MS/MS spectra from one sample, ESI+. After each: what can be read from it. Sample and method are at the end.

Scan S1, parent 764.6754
493.4249:999 C31H57O4+
102.1277:832
521.4564:731 C33H61O4+
519.4401:334 C33H59O4+
663.4523:184
607.3895:135
507.4398:128 C32H59O4+
547.4703:121 C35H63O4+
285.2428:92 C17H33O3+
491.4098:91 C31H55O4+
228.9685:80
311.2593:64
184.0736:55
465.3933:52 C29H53O4+
191.1796:42 C14H23+
549.4878:41 C35H65O4+
551.3275:40
209.1903:39
505.4278:37
575.5043:34
219.2121:34
467.4079:33
Annotation: Ion formula C47H90NO6+; adduct and structure open. Retention 10.6 min. Energy setting: 23.

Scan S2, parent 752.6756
481.4251:999 C30H57O4+
507.4398:699 C32H59O4+
509.4565:431 C32H61O4+
521.4575:419 C33H61O4+
493.4244:402 C31H57O4+
479.4096:277 C30H55O4+
495.4407:228 C31H59O4+
535.4734:207 C34H63O4+
228.9684:138
467.4084:134 C29H55O4+
202.0893:123
549.4835:98
752.6694:87 C46H90NO6+ precursor
567.2917:83
324.9786:72
133.0101:69
85.0830:68
267.1842:66
707.8250:66
482.0309:65
104.0055:62
Annotation: Level 3: TG 43:1 | C46H86O6 | [M+NH4]+. Retention 10.6 min. Energy setting: 23.

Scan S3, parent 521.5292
237.2210:999 C16H29O+
219.2106:616 C16H27+
255.2314:569 C16H31O2+
209.1902:486 C14H25O+
71.0855:358 C5H11+
57.0699:342 C4H9+
191.1796:325 C14H23+
85.1014:323 C6H13+
227.2007:310 C14H27O2+
135.1170:267 C10H15+
233.2267:242 C17H29+
157.1223:224 C9H17O2+
251.2371:223 C17H31O+
269.2472:215 C17H33O2+
171.1380:211 C10H19O2+
153.1273:207 C10H17O+
228.9663:206
139.1117:189 C9H15O+
143.1070:182 C8H15O2+
83.0856:173 C6H11+
199.1699:173 C12H23O2+
223.2063:170 C15H27O+
Annotation: Best formula C35H68O2 as [M+H]+; not identified further. Retention 10.7 min. Energy setting: 23.

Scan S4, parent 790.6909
519.4405:999 C33H59O4+
547.4716:546 C35H63O4+
605.5499:484 C39H73O4+
311.2578:170 C19H35O3+
184.0733:165
533.4577:142 C34H61O4+
606.5554:79
283.2272:78 C17H31O3+
237.2217:70 C16H29O+
601.5204:41 C39H69O4+
491.4121:37
493.3874:35
228.9718:31
521.4550:31
Annotation: [M+NH4]+ of TG 46:3, C49H88O6 (rule-based lipid annotation). Only the total of carbons and double bonds is known. Retention 10.8 min. Energy setting: 23.

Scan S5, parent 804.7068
533.4559:999 C34H61O4+
547.4719:578 C35H63O4+
561.4868:320 C36H65O4+
535.4723:154 C34H63O4+
519.4415:132 C33H59O4+
505.4263:118 C32H57O4+
102.1279:111
311.2591:110
507.4410:107 C32H59O4+
237.2212:90 C16H29O+
219.2119:52
168.1488:49
121.1012:46 C9H13+
158.0340:45
128.9507:44
552.8320:42
257.9692:40
527.1678:39
Annotation: Ion formula C50H94NO6+; adduct and structure open. Retention 11.0 min. Energy setting: 23.

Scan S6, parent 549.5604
237.2214:999 C16H29O+
219.2110:757 C16H27+
255.2319:598 C16H31O2+
71.0855:421 C5H11+
85.1013:245 C6H13+
233.2263:194 C17H29+
135.1171:182 C10H15+
139.1117:176 C9H15O+
209.1900:171 C14H25O+
251.2375:169 C17H31O+
167.1433:166 C11H19O+
153.1274:164 C10H17O+
185.1539:152 C11H21O2+
149.1324:144 C11H17+
157.1226:143 C9H17O2+
171.1381:127 C10H19O2+
125.0959:127 C8H13O+
191.1793:126 C14H23+
181.1586:124 C12H21O+
129.0910:112 C7H13O2+
83.0856:112 C6H11+
143.1067:111 C8H15O2+
Annotation: Formula C37H72O2 ([M+H]+), rings plus double bonds: 2. No structure assigned. Retention 11.2 min. Energy setting: 23.

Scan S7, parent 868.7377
523.4715:999 C33H63O4+
102.1277:309
595.4717:273 C39H63O4+
623.5025:235 C41H67O4+
800.6797:146
573.4871:81 C37H65O4+
202.0892:70
599.5032:62 C39H67O4+
103.1313:60
313.2734:58 C19H37O3+
547.4742:51
293.2256:47 C22H29+
95.0857:47 C7H11+
311.2390:46
114.9794:41
256.9715:39
161.1328:36
299.7666:35
109.1016:34
Annotation: Ion formula C55H98NO6+; adduct and structure open. Retention 11.4 min. Energy setting: 23.

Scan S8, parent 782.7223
509.4560:999 C32H61O4+
537.4873:853 C34H65O4+
523.4716:834 C33H63O4+
495.4402:214 C31H59O4+
551.5039:187 C35H67O4+
184.0733:119
565.5184:70 C36H69O4+
481.4263:64 C30H57O4+
102.1280:60 C6H16N+
723.4956:52
Annotation: Level 3: TG 45:0 | C48H92O6 | [M+NH4]+. Retention 11.4 min. Energy setting: 23.

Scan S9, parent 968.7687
623.5032:999 C41H67O4+
695.5032:157 C47H67O4+
313.2744:70 C19H37O3+
293.2271:48 C22H29+
133.1015:47 C10H13+
311.2376:45 C22H31O+
119.0857:36
228.9678:35
171.1174:35
624.5065:34
901.7276:34
131.0856:31
185.1329:30
Annotation: Lipid: TG 60:12 (C63H98O6, [M+NH4]+). Only the total of carbons and double bonds is known. Retention 11.5 min. Energy setting: 23.

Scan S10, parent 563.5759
237.2210:999 C16H29O+
219.2106:735 C16H27+
255.2316:571 C16H31O2+
209.1896:292 C14H25O+
227.2005:262 C14H27O2+
149.1323:249 C11H17+
191.1795:241 C14H23+
85.1012:218 C6H13+
71.0855:205 C5H11+
135.1168:194 C10H15+
139.1118:176 C9H15O+
83.0856:164 C6H11+
95.0855:162 C7H11+
153.1276:162 C10H17O+
97.1012:140 C7H13+
129.0911:139 C7H13O2+
109.1010:124 C8H13+
171.1379:120 C10H19O2+
181.1588:114 C12H21O+
167.1432:109 C11H19O+
81.0699:109 C6H9+
125.0960:98 C8H13O+
Annotation: Ion C38H75O2+; neutral C38H74O2, RDBE 2; structure open. Retention 11.6 min. Energy setting: 23.

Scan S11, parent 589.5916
237.2212:999 C16H29O+
219.2107:871 C16H27+
255.2316:608 C16H31O2+
97.1012:448 C7H13+
83.0855:267 C6H11+
71.0855:252 C5H11+
111.1166:243 C8H15+
153.1276:197 C10H17O+
149.1327:188 C11H17+
167.1434:174 C11H19O+
85.1013:163 C6H13+
139.1121:158 C9H15O+
571.5804:155 C40H75O+ (loss of H2O)
157.1224:149 C9H17O2+
135.1169:139 C10H15+
589.5912:133 C40H77O2+ precursor
163.1483:126 C12H19+
171.1383:125 C10H19O2+
185.1535:123 C11H21O2+
95.0857:121 C7H11+
129.0909:109 C7H13O2+
181.1589:102 C12H21O+
Annotation: Best ion formula, uncertain: C40H77O2+. Retention 11.6 min. Energy setting: 23.

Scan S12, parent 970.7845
625.5183:999 C41H69O4+
649.5190:299 C43H69O4+
623.5028:242 C41H67O4+
697.5177:212 C47H69O4+
339.2895:144 C21H39O3+
671.5037:121 C45H67O4+
311.2378:84 C22H31O+
203.1798:81 C15H23+
313.2747:77
119.0858:73 C9H11+
133.1015:67 C10H13+
105.0699:66 C8H9+
171.1174:65 C13H15+
293.2277:59
228.9615:58
109.1014:57 C8H13+
121.1015:56 C9H13+
107.0856:54 C8H11+
201.1641:46 C15H21+
902.7272:45
175.1482:43 C13H19+
626.5233:42
Annotation: [M+NH4]+ of TG 60:11, C63H100O6 (rule-based lipid annotation). Retention 11.6 min. Energy setting: 23.

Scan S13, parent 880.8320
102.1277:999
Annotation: Ion formula C55H110NO6+; adduct and structure open. Retention 11.6 min. Energy setting: 23.

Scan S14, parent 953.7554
953.7563:999 C61H102NaO6+ precursor
671.5009:31 C43H68NaO4+
625.5153:25 C39H70NaO4+
228.9675:10
351.2299:8 C22H32NaO2+
649.5181:7
603.5356:5 C39H71O4+
Annotation: Best ion formula, uncertain: C61H102NaO6+. Retention 12.0 min. Energy setting: 23.

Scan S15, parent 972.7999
627.5330:999 C41H71O4+
651.5333:747 C43H71O4+
203.0805:347
341.3051:322 C21H41O3+
203.1797:289 C15H23+
102.1279:288
671.5011:229 C45H67O4+
904.7410:161 C58H98NO6+ (loss of C5H8)
228.9728:145
228.9591:140
269.2260:132 C20H29+
117.0700:123 C9H9+
119.0855:110 C9H11+
628.5328:90
385.2759:85
171.1169:83 C13H15+
293.2267:83 C22H29+
133.1013:82 C10H13+
185.1327:81 C14H17+
905.7448:76
190.9406:74
157.1018:73 C12H13+
Annotation: Ion formula C63H106NO6+; adduct and structure open. Retention 12.0 min. Energy setting: 23.

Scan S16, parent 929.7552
929.7550:999 C59H102NaO6+ precursor
647.4995:25 C41H68NaO4+
673.5150:17 C43H70NaO4+
672.5083:12 C43H69NaO4+•
625.5168:12 C39H70NaO4+
599.4997:11 C37H68NaO4+
671.5028:7
577.5176:6
228.9687:5
Annotation: C59H102NaO6+; most likely C59H102O6 as [M+Na]+. No structure assigned. Retention 12.0 min. Energy setting: 23.

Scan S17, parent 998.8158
653.5490:999 C43H73O4+
651.5328:321 C43H71O4+
697.5163:280
930.7606:85
131.0854:71 C10H11+
313.2531:62 C22H33O+
215.1791:60 C16H23+
199.1485:57 C15H19+
341.3052:55 C21H41O3+
311.2375:55 C22H31O+
159.1173:53 C12H15+
109.1014:51 C8H13+
201.1643:47 C15H21+
202.0893:44
105.0699:41 C8H9+
135.1172:39
175.1486:38
654.5538:38
293.2270:38
107.0856:34
133.1013:32
173.1327:32
Annotation: Lipid: TG 62:11 (C65H104O6, [M+NH4]+). Retention 12.0 min. Energy setting: 23.

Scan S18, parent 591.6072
237.2211:999 C16H29O+
219.2107:658 C16H27+
255.2318:506 C16H31O2+
71.0855:194 C5H11+
85.1012:162 C6H13+
228.9654:126
135.1167:111 C10H15+
181.1588:107 C12H21O+
121.1011:106 C9H13+
163.1478:105 C12H19+
153.1275:101 C10H17O+
149.1325:97 C11H17+
115.0755:94 C6H11O2+
185.1532:89 C11H21O2+
83.0856:88 C6H11+
143.1064:71 C8H15O2+
95.0855:70 C7H11+
129.0912:67 C7H13O2+
167.1426:67 C11H19O+
139.1117:63 C9H15O+
171.1379:59 C10H19O2+
109.1011:59 C8H13+
Annotation: C40H79O2+; most likely C40H78O2 as [M+H]+. No structure assigned. Class: Fatty Acyls. Retention 12.1 min. Energy setting: 23.
Structure candidates for C40H78O2 [M+H]+, most likely first: tetracosyl (Z)-hexadec-9-enoate, CCCCCCC=CCCCCCCCC(=O)OCCCCCCCCCCCCCCCCCCCCCCCC, p=29%; 21-methyltricosyl (Z)-hexadec-9-enoate, CCCCCCC=CCCCCCCCC(=O)OCCCCCCCCCCCCCCCCCCCCC(C)CC, p=14%; 22-methyltricosyl (Z)-hexadec-9-enoate, CCCCCCC=CCCCCCCCC(=O)OCCCCCCCCCCCCCCCCCCCCCC(C)C, p=5%; something else, p=52%

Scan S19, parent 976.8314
677.5488:999 C45H73O4+
629.5489:984 C41H73O4+
603.5326:673 C39H71O4+
653.5497:482 C43H73O4+
651.5341:427 C43H71O4+
675.5327:373 C45H71O4+
339.2886:249 C21H39O3+
627.5322:241
959.8055:163 C63H107O6+ (loss of NH3)
630.5536:146
313.2528:146 C22H33O+
135.1169:127 C10H15+
109.1013:106 C8H13+
121.1012:93 C9H13+
131.0856:90 C10H11+
625.5168:89
175.1483:86 C13H19+
631.5610:85
655.5623:84
703.5629:83
133.1015:83 C10H13+
149.1323:81 C11H17+
Annotation: Level 3: TG 60:8 | C63H106O6 | [M+NH4]+. Retention 12.3 min. Energy setting: 23.

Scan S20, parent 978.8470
633.5801:999 C41H77O4+
910.7894:518
102.1276:227
677.5481:212 C45H73O4+
651.5330:162 C43H71O4+
649.5199:124 C43H69O4+
228.9689:114
657.5803:101 C43H77O4+
341.3049:83 C21H41O3+
293.2272:82 C22H29+
631.5631:82
679.5640:81 C45H75O4+
627.5329:76 C41H71O4+
623.5034:75 C41H67O4+
202.0892:58
311.2373:48 C22H31O+
634.5854:47
277.7389:46
526.3921:45
109.1009:44 C8H13+
131.0858:42 C10H11+
383.4572:41
Annotation: Ion formula C63H112NO6+; adduct and structure open. Class: Glycerolipids. Retention 12.7 min. Energy setting: 23.

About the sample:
Species: Homo sapiens
Instrument: Thermo Orbitrap Exploris 240
Treatment: HCMV infection (TB40/E-GFP)
Strain: HFF-hTERT fibroblasts
Material: cultured fibroblast cells
Time: 24 hours post infection
This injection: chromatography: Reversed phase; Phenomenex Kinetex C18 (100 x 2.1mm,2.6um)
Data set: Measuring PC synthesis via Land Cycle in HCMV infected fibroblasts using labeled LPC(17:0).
